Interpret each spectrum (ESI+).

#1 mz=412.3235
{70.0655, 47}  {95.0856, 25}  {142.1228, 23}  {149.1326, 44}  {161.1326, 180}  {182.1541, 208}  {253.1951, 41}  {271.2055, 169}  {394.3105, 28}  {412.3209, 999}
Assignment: The ion is C27H42NO2+. Likely class: Steroids and steroid derivatives. (p = 0.91). Eluted at 9.2 min.
Assigned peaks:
412.3209: C27H42NO2+ (precursor)
394.3105: C27H40NO+ loss of H2O
271.2055: C19H27O+
253.1951: C19H25+
182.1541: C11H20NO+
161.1326: C12H17+
149.1326: C11H17+
142.1228: C8H16NO+
95.0856: C7H11+
70.0655: C4H8N+

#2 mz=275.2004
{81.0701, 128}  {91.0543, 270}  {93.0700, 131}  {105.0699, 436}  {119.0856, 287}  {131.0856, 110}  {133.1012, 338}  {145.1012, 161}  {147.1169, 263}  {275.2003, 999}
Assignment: The ion is C18H27O2+. Likely class: Fatty Acyls. (p = 1.00). Eluted at 9.2 min.
Assigned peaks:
275.2003: C18H27O2+ (precursor)
147.1169: C11H15+
145.1012: C11H13+
133.1012: C10H13+
131.0856: C10H11+
119.0856: C9H11+
105.0699: C8H9+
93.0700: C7H9+
91.0543: C7H7+
81.0701: C6H9+

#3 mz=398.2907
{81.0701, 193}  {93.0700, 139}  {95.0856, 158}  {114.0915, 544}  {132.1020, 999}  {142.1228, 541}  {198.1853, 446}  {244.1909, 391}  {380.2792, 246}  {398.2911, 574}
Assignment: Best ion formula, uncertain: C22H40NO5+. (p = 0.70). Eluted at 9.2 min.
Assigned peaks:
398.2911: C22H40NO5+ (precursor)
380.2792: C22H38NO4+ loss of H2O
244.1909: C13H26NO3+
198.1853: C12H24NO+
142.1228: C8H16NO+
132.1020: C6H14NO2+
114.0915: C6H12NO+
95.0856: C7H11+
93.0700: C7H9+
81.0701: C6H9+

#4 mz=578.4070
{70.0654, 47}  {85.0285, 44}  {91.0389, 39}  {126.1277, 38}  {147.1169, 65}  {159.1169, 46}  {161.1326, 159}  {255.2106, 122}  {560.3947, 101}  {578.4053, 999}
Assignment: Ion C33H56NO7+, likely [M+H]+ of C33H55NO7; structure open. Likely class: Steroids and steroid derivatives. (p = 0.99). Eluted at 9.3 min.
Assigned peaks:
578.4053: C33H56NO7+ (precursor)
560.3947: C33H54NO6+ loss of H2O
255.2106: C19H27+
161.1326: C12H17+
159.1169: C12H15+
147.1169: C11H15+
126.1277: C8H16N+
91.0389: C3H7O3+
85.0285: C4H5O2+
70.0654: C4H8N+
Structure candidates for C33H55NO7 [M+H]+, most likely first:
CC1CCC2(NC1)OC1CC3C4CCC5CC(OC6OC(CO)C(O)C(O)C6O)CCC5(C)C4CCC3(C)C1C2C: 0.46
not listed: 0.54

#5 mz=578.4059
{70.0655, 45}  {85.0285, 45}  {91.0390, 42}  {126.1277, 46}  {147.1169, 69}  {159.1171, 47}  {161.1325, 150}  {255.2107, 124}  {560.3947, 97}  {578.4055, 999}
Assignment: The ion is C33H56NO7+. Likely class: Steroids and steroid derivatives. (p = 1.00). Eluted at 9.3 min.
Assigned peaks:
578.4055: C33H56NO7+ (precursor)
560.3947: C33H54NO6+ loss of H2O
255.2107: C19H27+
161.1325: C12H17+
159.1171: C12H15+
147.1169: C11H15+
126.1277: C8H16N+
91.0390: C3H7O3+
85.0285: C4H5O2+
70.0655: C4H8N+

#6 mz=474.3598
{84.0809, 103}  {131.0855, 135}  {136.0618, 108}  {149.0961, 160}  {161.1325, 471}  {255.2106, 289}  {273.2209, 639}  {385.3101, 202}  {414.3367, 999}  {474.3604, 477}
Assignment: The ion is C29H48NO4+. Likely class: Steroids and steroid derivatives. (p = 1.00). Eluted at 9.4 min.
Assigned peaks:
474.3604: C29H48NO4+ (precursor)
414.3367: C27H44NO2+ loss of C2H4O2
385.3101: C26H41O2+ loss of C3H7NO2
273.2209: C19H29O+
255.2106: C19H27+
161.1325: C12H17+
149.0961: C10H13O+
131.0855: C10H11+
84.0809: C5H10N+

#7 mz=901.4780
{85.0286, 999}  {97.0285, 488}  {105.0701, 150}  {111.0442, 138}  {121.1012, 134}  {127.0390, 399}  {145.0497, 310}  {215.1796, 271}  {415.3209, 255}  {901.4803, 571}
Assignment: The ion is C45H73O18+. Likely class: Steroids and steroid derivatives. (p = 0.92). Eluted at 9.4 min.
Assigned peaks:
901.4803: C45H73O18+ (precursor)
415.3209: C27H43O3+
215.1796: C16H23+
145.0497: C6H9O4+
127.0390: C6H7O3+
121.1012: C9H13+
111.0442: C6H7O2+
105.0701: C8H9+
97.0285: C5H5O2+
85.0286: C4H5O2+

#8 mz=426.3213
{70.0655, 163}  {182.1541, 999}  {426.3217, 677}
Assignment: Best ion formula, uncertain: C24H44NO5+. (p = 0.58). Eluted at 9.4 min.
Assigned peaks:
426.3217: C24H44NO5+ (precursor)
182.1541: C11H20NO+
70.0655: C4H8N+

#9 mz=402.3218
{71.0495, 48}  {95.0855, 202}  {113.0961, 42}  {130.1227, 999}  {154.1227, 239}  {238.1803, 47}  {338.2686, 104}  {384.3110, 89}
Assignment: Ion C22H44NO5+, likely [M+H]+ of C22H43NO5; structure open. (p = 0.91). Eluted at 9.4 min.
Assigned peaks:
384.3110: C22H42NO4+ loss of H2O
338.2686: C20H36NO3+ loss of C2H8O2
154.1227: C9H16NO+
130.1227: C7H16NO+
113.0961: C7H13O+
95.0855: C7H11+
71.0495: C4H7O+

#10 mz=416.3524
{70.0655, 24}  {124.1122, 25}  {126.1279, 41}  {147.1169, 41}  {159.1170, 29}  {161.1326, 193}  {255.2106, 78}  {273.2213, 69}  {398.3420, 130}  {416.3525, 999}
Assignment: Putatively Tomatidine (C27H45NO2, [M+H]+): CC1CCC2(NC1)OC1CC3C4CCC5CC(O)CCC5(C)C4CCC3(C)C1C2C. Class: Lipids and lipid-like molecules / Steroids and steroid derivatives. Eluted at 9.4 min.
Assigned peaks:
416.3525: C27H46NO2+ (precursor)
398.3420: C27H44NO+ loss of H2O
273.2213: C19H29O+
255.2106: C19H27+
161.1326: C12H17+
159.1170: C12H15+
147.1169: C11H15+
126.1279: C8H16N+
124.1122: C8H14N+
70.0655: C4H8N+

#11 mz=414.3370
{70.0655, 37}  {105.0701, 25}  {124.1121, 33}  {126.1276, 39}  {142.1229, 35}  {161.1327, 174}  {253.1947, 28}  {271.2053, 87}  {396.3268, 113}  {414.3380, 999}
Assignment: Ion C27H44NO2+, likely [M+H]+ of C27H43NO2; structure open. Likely class: Steroids and steroid derivatives. (p = 0.97). Eluted at 9.4 min.
Assigned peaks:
414.3380: C27H44NO2+ (precursor)
396.3268: C27H42NO+ loss of H2O
271.2053: C19H27O+
253.1947: C19H25+
161.1327: C12H17+
142.1229: C8H16NO+
126.1276: C8H16N+
124.1121: C8H14N+
105.0701: C8H9+
70.0655: C4H8N+

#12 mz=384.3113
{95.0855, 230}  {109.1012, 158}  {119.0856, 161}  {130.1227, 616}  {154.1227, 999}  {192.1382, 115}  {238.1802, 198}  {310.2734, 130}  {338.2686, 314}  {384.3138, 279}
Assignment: The ion is C22H42NO4+. (p = 0.96). Eluted at 9.5 min.
Assigned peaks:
384.3138: C22H42NO4+ (precursor)
338.2686: C20H36NO3+ loss of C2H6O
310.2734: C19H36NO2+ loss of C3H6O2
238.1802: C14H24NO2+
192.1382: C12H18NO+
154.1227: C9H16NO+
130.1227: C7H16NO+
119.0856: C9H11+
109.1012: C8H13+
95.0855: C7H11+

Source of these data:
Sample origin: Solanum lycopersicum
Mass spectrometer: Q Exactive
Extract: methanol-water (1:1)
Material: Seedling
Time: 48h
Method: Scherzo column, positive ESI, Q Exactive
Project: Tomato Endophyte Positive Mode
